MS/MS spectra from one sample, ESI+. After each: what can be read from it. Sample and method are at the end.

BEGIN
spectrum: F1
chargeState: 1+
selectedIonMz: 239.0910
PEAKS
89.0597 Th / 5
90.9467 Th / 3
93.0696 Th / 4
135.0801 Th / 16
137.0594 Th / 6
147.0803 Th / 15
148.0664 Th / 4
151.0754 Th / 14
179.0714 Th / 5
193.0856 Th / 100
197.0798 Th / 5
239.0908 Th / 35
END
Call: Ion C12H15O5+, likely [M+H]+ of C12H14O5; structure open. Eluted at 162 s.
Fragment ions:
  239.0908: C12H15O5+ (precursor)
  197.0798: C10H13O4+ (C2H2O lost)
  193.0856: C11H13O3+ (CH2O2 lost)
  151.0754: C9H11O2+ (C3H4O3 lost)
  147.0803: C10H11O+ (C2H4O4 lost)
  137.0594: C8H9O2+
  135.0801: C9H11O+
  93.0696: C7H9+
  89.0597: C4H9O2+

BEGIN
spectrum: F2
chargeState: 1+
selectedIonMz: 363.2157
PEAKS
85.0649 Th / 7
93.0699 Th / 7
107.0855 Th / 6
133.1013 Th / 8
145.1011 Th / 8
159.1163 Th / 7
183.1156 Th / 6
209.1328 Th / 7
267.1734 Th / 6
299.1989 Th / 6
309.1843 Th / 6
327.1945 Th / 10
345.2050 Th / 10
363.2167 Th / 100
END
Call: Composition C21H31O5+; not identified further. Eluted at 232 s.
Fragment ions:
  363.2167: C21H31O5+ (precursor)
  345.2050: C21H29O4+ (H2O lost)
  327.1945: C21H27O3+ (2 H2O lost)
  309.1843: C21H25O2+ (3 H2O lost)
  267.1734: C19H23O+ (C2H8O4 lost)
  159.1163: C12H15+
  145.1011: C11H13+
  133.1013: C10H13+
  107.0855: C8H11+
  93.0699: C7H9+
  85.0649: C5H9O+

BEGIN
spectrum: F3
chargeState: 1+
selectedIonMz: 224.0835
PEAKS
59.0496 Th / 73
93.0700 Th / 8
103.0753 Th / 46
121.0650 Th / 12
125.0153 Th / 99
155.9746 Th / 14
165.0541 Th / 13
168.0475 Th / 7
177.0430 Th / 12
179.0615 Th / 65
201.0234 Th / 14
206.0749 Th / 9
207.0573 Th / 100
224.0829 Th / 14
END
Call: Composition C12H15ClNO+; not identified further. Eluted at 145 s.
Fragment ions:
  224.0829: C12H15ClNO+ (precursor)
  207.0573: C12H12ClO+ (NH3 lost)
  179.0615: C11H12Cl+ (CH3NO lost)
  125.0153: C7H6Cl+ (C5H9NO lost)
  121.0650: C8H9O+
  93.0700: C7H9+
  59.0496: C3H7O+

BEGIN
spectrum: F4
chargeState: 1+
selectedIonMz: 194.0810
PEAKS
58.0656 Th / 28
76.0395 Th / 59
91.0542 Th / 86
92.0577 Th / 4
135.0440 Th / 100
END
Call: Phenylacetylglycine, O=C(O)CNC(=O)Cc1ccccc1; C10H11NO3, [M+H]+. No standard was run. Class: Carboxylic acids and derivatives. Eluted at 123 s.
Structure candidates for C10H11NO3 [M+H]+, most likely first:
  Phenylacetylglycine, O=C(O)CNC(=O)Cc1ccccc1 0.91
  something else 0.09
Fragment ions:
  135.0440: C8H7O2+ (C2H5NO lost)
  91.0542: C7H7+ benzyl/tropylium
  76.0395: C2H6NO2+
  58.0656: C3H8N+

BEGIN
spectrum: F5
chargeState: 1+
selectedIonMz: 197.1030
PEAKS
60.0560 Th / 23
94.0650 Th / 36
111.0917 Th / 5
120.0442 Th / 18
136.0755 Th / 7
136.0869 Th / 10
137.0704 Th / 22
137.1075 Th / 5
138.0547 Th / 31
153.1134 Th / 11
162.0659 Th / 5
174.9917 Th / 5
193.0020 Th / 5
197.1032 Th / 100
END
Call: Tentative composition C8H13N4O2+. Eluted at 32 s.
Fragment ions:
  197.1032: C8H13N4O2+ (precursor)
  162.0659: C8H8N3O+ (H2O + NH3 lost)
  153.1134: C7H13N4+ (CO2 lost)
  138.0547: C7H8NO2+ (CH5N3 lost)
  137.0704: C7H9N2O+ (CH4N2O lost)
  136.0869: C7H10N3+ (CH3NO2 lost)
  120.0442: C7H6NO+ (CH7N3O lost)
  111.0917: C6H11N2+ (C2H2N2O2 lost)
  94.0650: C6H8N+

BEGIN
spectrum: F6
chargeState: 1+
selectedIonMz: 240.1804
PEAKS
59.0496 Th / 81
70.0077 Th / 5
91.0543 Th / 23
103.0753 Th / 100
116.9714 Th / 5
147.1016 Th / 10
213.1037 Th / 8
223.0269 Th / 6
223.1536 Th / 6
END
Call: Tetraglyme, COCCOCCOCCOCCOC; C10H22O5, [M+NH4]+. No standard was run. Class: Organooxygen compounds. Eluted at 145 s.
Structure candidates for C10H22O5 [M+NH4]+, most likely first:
  Tetraglyme, COCCOCCOCCOCCOC 0.96
  something else 0.04
Fragment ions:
  223.1536: C10H23O5+ (NH3 lost)
  147.1016: C7H15O3+ (*CCOCCOCCOC)
  103.0753: C5H11O2+ (*CCOCCOC)
  91.0543: C7H7+
  59.0496: C3H7O+

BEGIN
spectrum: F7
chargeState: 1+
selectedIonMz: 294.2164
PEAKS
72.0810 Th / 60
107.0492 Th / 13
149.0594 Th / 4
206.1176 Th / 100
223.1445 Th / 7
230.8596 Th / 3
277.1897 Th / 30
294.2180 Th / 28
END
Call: Ion C16H28N3O2+, likely [M+H]+ of C16H27N3O2; structure open. Eluted at 167 s.
Structure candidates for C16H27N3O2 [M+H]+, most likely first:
  NCCCCNCCCNC(=O)CCc1ccc(O)cc1 (in silico) 0.19
  NCCCNCCCCNC(=O)CCc1ccc(O)cc1 (in silico) 0.05
  something else 0.76
Fragment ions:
  294.2180: C16H28N3O2+ (precursor)
  223.1445: C12H19N2O2+ (C4H9N lost)
  206.1176: C12H16NO2+ (C4H12N2 lost)
  149.0594: C9H9O2+
  107.0492: C7H7O+
  72.0810: C4H10N+

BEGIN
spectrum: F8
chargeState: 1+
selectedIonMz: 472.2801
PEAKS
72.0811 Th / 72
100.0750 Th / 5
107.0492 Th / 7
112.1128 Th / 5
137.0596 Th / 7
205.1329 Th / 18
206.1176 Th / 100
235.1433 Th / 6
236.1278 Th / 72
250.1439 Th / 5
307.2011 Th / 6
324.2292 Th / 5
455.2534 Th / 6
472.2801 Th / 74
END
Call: Ion C26H38N3O5+, likely [M+H]+ of C26H37N3O5; structure open. Class: Phenols. Eluted at 171 s.
Structure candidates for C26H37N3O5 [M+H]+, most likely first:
  COc1cc(CCC(=O)NCCCN(CCCCN)C(=O)CCc2ccc(O)cc2)ccc1O (in silico) 0.12
  COc1cc(CCC(=O)N(CCCCN)CCCNC(=O)CCc2ccc(O)cc2)ccc1O (in silico) 0.05
  something else 0.83
Fragment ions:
  472.2801: C26H38N3O5+ (precursor)
  455.2534: C26H35N2O5+ (NH3 lost)
  307.2011: C17H27N2O3+
  250.1439: C14H20NO3+
  236.1278: C13H18NO3+
  235.1433: C13H19N2O2+
  206.1176: C12H16NO2+
  205.1329: C12H17N2O+
  137.0596: C8H9O2+
  112.1128: C7H14N+
  107.0492: C7H7O+
  100.0750: C5H10NO+
  72.0811: C4H10N+

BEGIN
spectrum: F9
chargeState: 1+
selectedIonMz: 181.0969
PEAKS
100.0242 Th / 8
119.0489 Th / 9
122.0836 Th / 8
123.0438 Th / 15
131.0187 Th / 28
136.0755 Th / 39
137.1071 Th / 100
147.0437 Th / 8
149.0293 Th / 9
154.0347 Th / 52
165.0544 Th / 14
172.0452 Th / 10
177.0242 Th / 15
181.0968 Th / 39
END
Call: Composition C9H13N2O2+; not identified further. Eluted at 20 s.
Fragment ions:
  181.0968: C9H13N2O2+ (precursor)
  137.1071: C8H13N2+ (CO2 lost)
  136.0755: C8H10NO+ (CH3NO lost)
  123.0438: C7H7O2+ (C2H6N2 lost)
  119.0489: C8H7O+ (CH6N2O lost)

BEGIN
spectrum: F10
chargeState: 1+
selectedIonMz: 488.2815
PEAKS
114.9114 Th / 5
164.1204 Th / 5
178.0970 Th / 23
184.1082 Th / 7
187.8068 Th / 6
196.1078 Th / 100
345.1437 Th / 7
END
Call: No confident match or formula. Eluted at 220 s.

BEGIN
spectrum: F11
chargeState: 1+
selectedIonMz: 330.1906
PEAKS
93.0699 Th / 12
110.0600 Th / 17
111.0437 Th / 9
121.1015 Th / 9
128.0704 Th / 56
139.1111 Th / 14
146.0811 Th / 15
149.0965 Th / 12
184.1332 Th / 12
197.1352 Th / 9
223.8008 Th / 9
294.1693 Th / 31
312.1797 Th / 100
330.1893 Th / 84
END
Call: Tentative composition C16H28NO6+. This ion alone may not settle the call. Eluted at 193 s.
Fragment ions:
  330.1893: C16H28NO6+ (precursor)
  312.1797: C16H26NO5+ (H2O lost)
  294.1693: C16H24NO4+ (2 H2O lost)
  184.1332: C10H18NO2+
  149.0965: C10H13O+
  146.0811: C6H12NO3+
  139.1111: C9H15O+
  128.0704: C6H10NO2+
  121.1015: C9H13+
  111.0437: C6H7O2+
  110.0600: C6H8NO+
  93.0699: C7H9+

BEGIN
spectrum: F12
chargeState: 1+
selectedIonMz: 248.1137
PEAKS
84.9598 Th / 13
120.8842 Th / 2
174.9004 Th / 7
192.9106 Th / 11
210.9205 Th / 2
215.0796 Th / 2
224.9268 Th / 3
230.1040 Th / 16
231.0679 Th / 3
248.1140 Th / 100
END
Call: Not annotated. Eluted at 43 s.

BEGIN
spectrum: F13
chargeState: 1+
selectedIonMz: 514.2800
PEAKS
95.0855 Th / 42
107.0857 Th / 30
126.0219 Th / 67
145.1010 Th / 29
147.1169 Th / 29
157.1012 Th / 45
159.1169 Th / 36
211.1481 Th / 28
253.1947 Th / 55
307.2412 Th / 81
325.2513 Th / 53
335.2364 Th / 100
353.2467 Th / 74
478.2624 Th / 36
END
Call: Ion C26H44NO7S+, likely [M+H]+ of C26H43NO7S; structure open. Class: Steroids and steroid derivatives. Eluted at 229 s.
Structure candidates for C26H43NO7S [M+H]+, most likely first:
  CC(=CCC(=O)NCCS(=O)(=O)O)C1CCC2C3C(O)C(O)C4CC(O)CCC4(C)C3CCC12C (in silico) 0.20
  CC(C=CC(=O)NCCS(=O)(=O)O)C1CCC2C3C(O)CC4CC(O)CCC4(C)C3CC(O)C12C (in silico) 0.03
  something else 0.77
Fragment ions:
  478.2624: C26H40NO5S+ (2 H2O lost)
  353.2467: C24H33O2+
  335.2364: C24H31O+
  325.2513: C23H33O+
  307.2412: C23H31+
  253.1947: C19H25+
  211.1481: C16H19+
  159.1169: C12H15+
  157.1012: C12H13+
  147.1169: C11H15+
  145.1010: C11H13+
  126.0219: C2H8NO3S+
  107.0857: C8H11+
  95.0855: C7H11+

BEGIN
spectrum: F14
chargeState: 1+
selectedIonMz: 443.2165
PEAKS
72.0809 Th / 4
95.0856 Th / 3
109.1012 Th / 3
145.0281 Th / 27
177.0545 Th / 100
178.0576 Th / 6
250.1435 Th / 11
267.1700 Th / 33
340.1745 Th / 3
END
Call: Composition C24H31N2O6+; not identified further. Class: Cinnamic acids and derivatives. Eluted at 216 s.
Fragment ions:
  267.1700: C14H23N2O3+
  250.1435: C14H20NO3+
  177.0545: C10H9O3+
  145.0281: C9H5O2+
  72.0809: C4H10N+

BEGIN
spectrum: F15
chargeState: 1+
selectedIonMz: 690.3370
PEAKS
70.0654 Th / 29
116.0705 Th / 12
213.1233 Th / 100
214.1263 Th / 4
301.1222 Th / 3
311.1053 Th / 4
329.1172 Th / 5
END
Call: Composition C30H52N5O11S+; not identified further. Eluted at 186 s.
Fragment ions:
  213.1233: C10H17N2O3+
  116.0705: C5H10NO2+
  70.0654: C4H8N+

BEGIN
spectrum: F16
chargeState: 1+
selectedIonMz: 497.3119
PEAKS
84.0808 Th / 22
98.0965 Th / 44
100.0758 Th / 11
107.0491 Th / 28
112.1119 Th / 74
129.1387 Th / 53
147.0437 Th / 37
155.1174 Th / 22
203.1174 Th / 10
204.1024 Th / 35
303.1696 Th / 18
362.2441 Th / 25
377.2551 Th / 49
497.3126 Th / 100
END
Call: Ion C28H41N4O4+, likely [M+H]+ of C28H40N4O4; structure open. Eluted at 129 s.
Structure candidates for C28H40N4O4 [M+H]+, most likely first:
  O=C1CC(c2ccc(O)cc2)NCCCNCCCCN(C(=O)CCc2ccc(O)cc2)CCCN1 (in silico) 0.20
  something else 0.80
Fragment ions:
  497.3126: C28H41N4O4+ (precursor)
  377.2551: C20H33N4O3+
  362.2441: C20H32N3O3+
  303.1696: C17H23N2O3+
  204.1024: C12H14NO2+
  203.1174: C12H15N2O+
  155.1174: C8H15N2O+
  147.0437: C9H7O2+
  129.1387: C7H17N2+
  112.1119: C7H14N+
  107.0491: C7H7O+
  100.0758: C5H10NO+
  98.0965: C6H12N+
  84.0808: C5H10N+

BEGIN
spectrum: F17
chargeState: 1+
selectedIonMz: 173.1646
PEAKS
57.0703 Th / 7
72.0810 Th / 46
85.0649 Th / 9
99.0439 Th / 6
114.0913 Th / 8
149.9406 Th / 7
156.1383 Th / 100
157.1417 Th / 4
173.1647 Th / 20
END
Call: Ion C9H21N2O+, likely [M+H]+ of C9H20N2O; structure open. Class: Carboximidic acids and derivatives. Eluted at 36 s.
Fragment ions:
  173.1647: C9H21N2O+ (precursor)
  156.1383: C9H18NO+ (NH3 lost)
  114.0913: C6H12NO+ (C3H9N lost)
  85.0649: C5H9O+ (C4H12N2 lost)
  72.0810: C4H10N+
  57.0703: C4H9+

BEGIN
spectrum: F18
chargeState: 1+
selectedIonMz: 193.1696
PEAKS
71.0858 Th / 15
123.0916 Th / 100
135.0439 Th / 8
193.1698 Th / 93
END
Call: Tentative composition C12H21N2+. Eluted at 137 s.
Fragment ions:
  193.1698: C12H21N2+ (precursor)
  123.0916: C7H11N2+ (C5H10 lost)
  71.0858: C5H11+

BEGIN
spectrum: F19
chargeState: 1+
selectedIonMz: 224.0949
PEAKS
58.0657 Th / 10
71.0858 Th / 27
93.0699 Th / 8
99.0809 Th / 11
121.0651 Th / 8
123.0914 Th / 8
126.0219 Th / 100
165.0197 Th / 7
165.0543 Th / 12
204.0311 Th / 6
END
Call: Ion C8H18NO4S+, likely [M+H]+ of C8H17NO4S; structure open. Class: Fatty Acyls. Eluted at 106 s.
Fragment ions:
  126.0219: C2H8NO3S+ (C6H10O lost)
  121.0651: C8H9O+
  99.0809: C6H11O+
  93.0699: C7H9+
  71.0858: C5H11+
  58.0657: C3H8N+

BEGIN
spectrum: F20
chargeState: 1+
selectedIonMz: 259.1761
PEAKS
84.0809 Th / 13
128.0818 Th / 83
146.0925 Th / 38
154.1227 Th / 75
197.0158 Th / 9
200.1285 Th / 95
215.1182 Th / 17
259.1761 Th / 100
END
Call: Ion C11H23N4O3+, likely [M+H]+ of C11H22N4O3; structure open. Class: Carboxylic acids and derivatives. Eluted at 101 s.
Fragment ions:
  259.1761: C11H23N4O3+ (precursor)
  200.1285: C10H18NO3+ (CH5N3 lost)
  154.1227: C9H16NO+
  146.0925: C5H12N3O2+
  128.0818: C5H10N3O+
  84.0809: C5H10N+

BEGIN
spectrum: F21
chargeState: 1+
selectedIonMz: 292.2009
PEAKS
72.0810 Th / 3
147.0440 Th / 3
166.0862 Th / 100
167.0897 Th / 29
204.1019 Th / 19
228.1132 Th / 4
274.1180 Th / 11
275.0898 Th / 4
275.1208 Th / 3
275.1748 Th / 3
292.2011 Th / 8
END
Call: Composition C16H26N3O2+; not identified further. Eluted at 181 s.
Structure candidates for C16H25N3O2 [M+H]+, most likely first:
  NCCCCNCCCNC(=O)C=Cc1ccc(O)cc1 (in silico) 0.13
  p-Coumaroyl spermidine, NCCCNCCCCNC(=O)C=Cc1ccc(O)cc1 0.07
  something else 0.80
Fragment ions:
  292.2011: C16H26N3O2+ (precursor)
  204.1019: C12H14NO2+ (C4H12N2 lost)
  166.0862: C9H12NO2+

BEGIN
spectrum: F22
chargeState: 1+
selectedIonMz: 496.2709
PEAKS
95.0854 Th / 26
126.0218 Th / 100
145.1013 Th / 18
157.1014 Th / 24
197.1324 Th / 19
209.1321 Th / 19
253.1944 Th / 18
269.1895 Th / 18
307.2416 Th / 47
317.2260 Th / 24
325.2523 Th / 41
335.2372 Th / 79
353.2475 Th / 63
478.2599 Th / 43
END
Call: Composition C26H42NO6S+; not identified further. Eluted at 230 s.
Fragment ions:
  478.2599: C26H40NO5S+ (H2O lost)
  353.2475: C24H33O2+
  335.2372: C24H31O+
  325.2523: C23H33O+
  317.2260: C24H29+
  307.2416: C23H31+
  269.1895: C19H25O+
  253.1944: C19H25+
  209.1321: C16H17+
  197.1324: C15H17+
  157.1014: C12H13+
  145.1013: C11H13+
  126.0218: C2H8NO3S+
  95.0854: C7H11+

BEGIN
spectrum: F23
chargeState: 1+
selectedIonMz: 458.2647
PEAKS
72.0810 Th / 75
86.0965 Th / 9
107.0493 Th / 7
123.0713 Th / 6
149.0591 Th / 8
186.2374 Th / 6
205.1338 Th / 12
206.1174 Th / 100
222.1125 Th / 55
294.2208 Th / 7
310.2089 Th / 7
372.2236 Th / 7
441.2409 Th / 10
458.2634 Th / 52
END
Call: Ion C25H36N3O5+, likely [M+H]+ of C25H35N3O5; structure open. Class: Phenols. Eluted at 155 s.
Structure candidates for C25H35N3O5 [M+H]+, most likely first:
  NCCCCN(CCCNC(=O)CCc1ccc(O)cc1)C(=O)CCc1ccc(O)c(O)c1 (in silico) 0.10
  NCCCCN(CCCNC(=O)CCc1ccc(O)c(O)c1)C(=O)CCc1ccc(O)cc1 (in silico) 0.06
  something else 0.84
Fragment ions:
  458.2634: C25H36N3O5+ (precursor)
  294.2208: C21H28N+
  222.1125: C12H16NO3+
  206.1174: C12H16NO2+
  205.1338: C12H17N2O+
  149.0591: C9H9O2+
  107.0493: C7H7O+
  86.0965: C5H12N+
  72.0810: C4H10N+

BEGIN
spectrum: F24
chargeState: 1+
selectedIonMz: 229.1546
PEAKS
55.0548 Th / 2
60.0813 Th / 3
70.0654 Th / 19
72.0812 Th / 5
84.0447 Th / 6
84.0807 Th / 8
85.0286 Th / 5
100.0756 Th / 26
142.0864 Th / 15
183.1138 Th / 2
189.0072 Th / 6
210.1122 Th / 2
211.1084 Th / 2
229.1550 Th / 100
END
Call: Composition C11H21N2O3+; not identified further. Class: Carboxylic acids and derivatives. Eluted at 27 s.
Fragment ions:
  229.1550: C11H21N2O3+ (precursor)
  142.0864: C7H12NO2+ (C4H9NO lost)
  100.0756: C5H10NO+
  85.0286: C4H5O2+
  84.0807: C5H10N+
  84.0447: C4H6NO+
  72.0812: C4H10N+
  70.0654: C4H8N+
  60.0813: C3H10N+
  55.0548: C4H7+

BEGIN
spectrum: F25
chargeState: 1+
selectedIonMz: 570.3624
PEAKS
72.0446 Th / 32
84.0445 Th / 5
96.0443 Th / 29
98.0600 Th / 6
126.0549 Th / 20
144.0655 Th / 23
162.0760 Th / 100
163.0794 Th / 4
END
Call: Composition C30H52NO9+; not identified further. Class: Steroids and steroid derivatives. Eluted at 211 s.
Fragment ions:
  162.0760: C6H12NO4+
  144.0655: C6H10NO3+
  126.0549: C6H8NO2+
  98.0600: C5H8NO+
  96.0443: C5H6NO+
  84.0445: C4H6NO+
  72.0446: C3H6NO+

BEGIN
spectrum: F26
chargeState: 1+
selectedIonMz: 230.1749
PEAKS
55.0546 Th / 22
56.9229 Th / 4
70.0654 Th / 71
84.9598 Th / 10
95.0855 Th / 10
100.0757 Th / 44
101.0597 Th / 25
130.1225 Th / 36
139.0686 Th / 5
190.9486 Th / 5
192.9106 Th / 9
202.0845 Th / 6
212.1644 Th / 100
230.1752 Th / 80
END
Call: Composition C12H24NO3+; not identified further. Eluted at 152 s.
Fragment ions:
  230.1752: C12H24NO3+ (precursor)
  212.1644: C12H22NO2+ (H2O lost)
  130.1225: C7H16NO+
  101.0597: C5H9O2+
  100.0757: C5H10NO+
  95.0855: C7H11+
  70.0654: C4H8N+
  55.0546: C4H7+

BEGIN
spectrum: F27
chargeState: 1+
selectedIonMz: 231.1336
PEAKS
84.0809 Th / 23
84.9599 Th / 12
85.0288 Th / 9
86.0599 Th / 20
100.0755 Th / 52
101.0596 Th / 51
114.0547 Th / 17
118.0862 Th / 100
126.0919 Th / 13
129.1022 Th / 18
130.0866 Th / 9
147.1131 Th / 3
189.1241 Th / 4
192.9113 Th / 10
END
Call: Ion C10H19N2O4+, likely [M+H]+ of C10H18N2O4; structure open. Class: Carboxylic acids and derivatives. Eluted at 34 s.
Structure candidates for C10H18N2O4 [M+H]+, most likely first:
  5-(2-acetamidopropanoylamino)pentanoic acid, CC(=O)NC(C)C(=O)NCCCCC(=O)O 0.15
  something else 0.85
Fragment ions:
  189.1241: C8H17N2O3+ (C2H2O lost)
  130.0866: C6H12NO2+
  129.1022: C6H13N2O+
  126.0919: C7H12NO+
  118.0862: C5H12NO2+
  114.0547: C5H8NO2+
  101.0596: C5H9O2+
  100.0755: C5H10NO+
  86.0599: C4H8NO+
  85.0288: C4H5O2+
  84.0809: C5H10N+

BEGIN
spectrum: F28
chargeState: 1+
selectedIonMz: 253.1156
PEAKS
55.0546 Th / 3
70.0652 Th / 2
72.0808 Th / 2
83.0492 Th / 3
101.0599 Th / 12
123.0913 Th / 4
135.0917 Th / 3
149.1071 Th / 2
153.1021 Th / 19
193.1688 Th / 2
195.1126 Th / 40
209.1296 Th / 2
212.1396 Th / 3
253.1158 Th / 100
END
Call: Ion C10H18N2NaO4+, likely [M+Na]+ of C10H18N2O4; structure open. Class: Carboxylic acids and derivatives. This ion alone may not settle the call. Eluted at 33 s.
Fragment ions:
  253.1158: C10H18N2NaO4+ (precursor)
  195.1126: C10H15N2O2+ (H3NaO2 lost)
  153.1021: C8H13N2O+
  149.1071: C9H13N2+
  135.0917: C8H11N2+
  123.0913: C7H11N2+
  101.0599: C5H9O2+
  83.0492: C5H7O+
  72.0808: C4H10N+
  70.0652: C4H8N+
  55.0546: C4H7+

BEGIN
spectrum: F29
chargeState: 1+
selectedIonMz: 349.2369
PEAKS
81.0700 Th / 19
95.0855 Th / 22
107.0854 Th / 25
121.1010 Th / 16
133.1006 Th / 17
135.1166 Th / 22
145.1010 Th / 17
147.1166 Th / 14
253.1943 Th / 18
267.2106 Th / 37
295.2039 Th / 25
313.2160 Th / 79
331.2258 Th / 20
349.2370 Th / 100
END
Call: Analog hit: Digitoxigenin | CC12CCC(O)CC1CCC1C2CCC2(C)C(C3=CC(=O)OC3)CCC12O | [M+H]+ | delta -26.0157 | -C2H2. That gives C21H32O4 ([M+H]+). Probably C2H2 fewer; the site is not known. The scaffold is a hypothesis. Eluted at 204 s.
Fragment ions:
  349.2370: C21H33O4+ (precursor)
  331.2258: C21H31O3+ (H2O lost)
  313.2160: C21H29O2+ (2 H2O lost)
  267.2106: C20H27+ (CH6O4 lost)
  253.1943: C19H25+ (C2H8O4 lost)
  147.1166: C11H15+
  145.1010: C11H13+
  135.1166: C10H15+
  133.1006: C10H13+
  121.1010: C9H13+
  107.0854: C8H11+
  95.0855: C7H11+
  81.0700: C6H9+

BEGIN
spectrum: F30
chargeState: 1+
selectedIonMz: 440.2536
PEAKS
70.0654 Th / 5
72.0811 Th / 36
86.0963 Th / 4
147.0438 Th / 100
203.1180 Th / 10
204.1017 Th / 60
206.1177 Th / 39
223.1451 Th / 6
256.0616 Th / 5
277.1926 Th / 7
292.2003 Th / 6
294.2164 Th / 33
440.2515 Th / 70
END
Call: Ion C25H34N3O4+, likely [M+H]+ of C25H33N3O4; structure open. Eluted at 177 s.
Structure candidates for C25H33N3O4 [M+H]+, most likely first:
  O=C(C=Cc1ccc(O)cc1)NCCCCNCCCNC(=O)CCc1ccc(O)cc1 (in silico) 0.10
  NCCCCN(CCCNC(=O)CCc1ccc(O)cc1)C(=O)C=Cc1ccc(O)cc1 (in silico) 0.08
  something else 0.82
Fragment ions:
  440.2515: C25H34N3O4+ (precursor)
  294.2164: C16H28N3O2+
  206.1177: C12H16NO2+
  204.1017: C12H14NO2+
  203.1180: C12H15N2O+
  147.0438: C9H7O2+
  86.0963: C5H12N+
  72.0811: C4H10N+
  70.0654: C4H8N+

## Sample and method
Species: Rattus norvegicus
Acquired on: Q Exactive
Study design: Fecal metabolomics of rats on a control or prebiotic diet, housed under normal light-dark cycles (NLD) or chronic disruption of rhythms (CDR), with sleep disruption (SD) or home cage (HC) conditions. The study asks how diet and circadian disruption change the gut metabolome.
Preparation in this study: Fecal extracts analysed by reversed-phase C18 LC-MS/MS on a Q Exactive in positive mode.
Run details: treatment: prebiotic diet; setting: normal light-dark cycle; material: feces
Study: ONR Primary - Rat - fecal
Keywords: ONR, Stool, metabolomics, sleep, GNPS
